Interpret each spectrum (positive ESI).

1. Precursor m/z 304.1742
80.0494 100 C5H6N+
113.0594 999 C6H9O2+ (C8H17NO4 lost)
Result: Ion formula C14H26NO6+; adduct and structure open. RT 6.4 min.
Structure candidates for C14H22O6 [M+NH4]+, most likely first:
C=C(C)C(=O)OCCOCCOCCOC(=O)C(=C)C, p=0.30
other, p=0.70

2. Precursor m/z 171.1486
83.0854 116 C6H11+ (C3H8N2O lost)
89.0707 648 C3H9N2O+ (C6H10 lost)
98.0598 16
100.1117 182 C6H14N+ (C3H5NO lost)
111.0801 67 C7H11O+ (C2H8N2 lost)
126.0549 16
147.9440 15
147.9688 16
171.1487 999 C9H19N2O+ precursor
Result: Likely formula C9H18N2O ([M+H]+, ion C9H19N2O+). RT 6.9 min.
Structure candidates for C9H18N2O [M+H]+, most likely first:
1-Cyclohexyl-3-ethylurea, CCNC(=O)NC1CCCCC1, p=0.23
2-amino-N-cyclohexylpropanamide, CC(N)C(=O)NC1CCCCC1, p=0.07
other, p=0.70

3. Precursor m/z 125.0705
83.0603 51 C4H7N2+ (C2H2O lost)
84.0443 201 C4H6NO+ (C2H3N lost)
97.0647 8
97.0758 35 C5H9N2+ (CO lost)
107.0602 23 C6H7N2+ (H2O lost)
107.0851 8
125.0706 999 C6H9N2O+ precursor
Result: Ion formula C6H9N2O+; adduct and structure open. RT 7.0 min.

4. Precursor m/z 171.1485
83.0854 118 C6H11+ (C3H8N2O lost)
89.0708 626 C3H9N2O+ (C6H10 lost)
100.1118 187 C6H14N+ (C3H5NO lost)
111.0801 50 C7H11O+ (C2H8N2 lost)
112.0751 16
113.0593 16
125.0959 16
147.9447 13
147.9687 35
171.1487 999 C9H19N2O+ precursor
Result: Likely formula C9H18N2O ([M+H]+, ion C9H19N2O+). RT 7.0 min.
Structure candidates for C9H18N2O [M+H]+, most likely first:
1-Cyclohexyl-3-ethylurea, CCNC(=O)NC1CCCCC1, p=0.23
2-amino-N-cyclohexylpropanamide, CC(N)C(=O)NC1CCCCC1, p=0.07
other, p=0.70

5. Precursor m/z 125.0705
82.0650 6
83.0602 55 C4H7N2+ (C2H2O lost)
84.0443 248 C4H6NO+ (C2H3N lost)
84.0809 7
97.0651 7
97.0757 25 C5H9N2+ (CO lost)
107.0603 10 C6H7N2+ (H2O lost)
125.0707 999 C6H9N2O+ precursor
Result: Ion formula C6H9N2O+; adduct and structure open. RT 7.1 min.

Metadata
Source: Homo sapiens
Mass spectrometer: Q Exactive
Preparation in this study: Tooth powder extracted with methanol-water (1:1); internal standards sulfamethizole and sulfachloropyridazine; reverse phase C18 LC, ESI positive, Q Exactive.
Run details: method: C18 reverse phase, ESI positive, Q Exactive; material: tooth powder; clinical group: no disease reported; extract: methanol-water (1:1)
Data set: phase2 1000 teeth
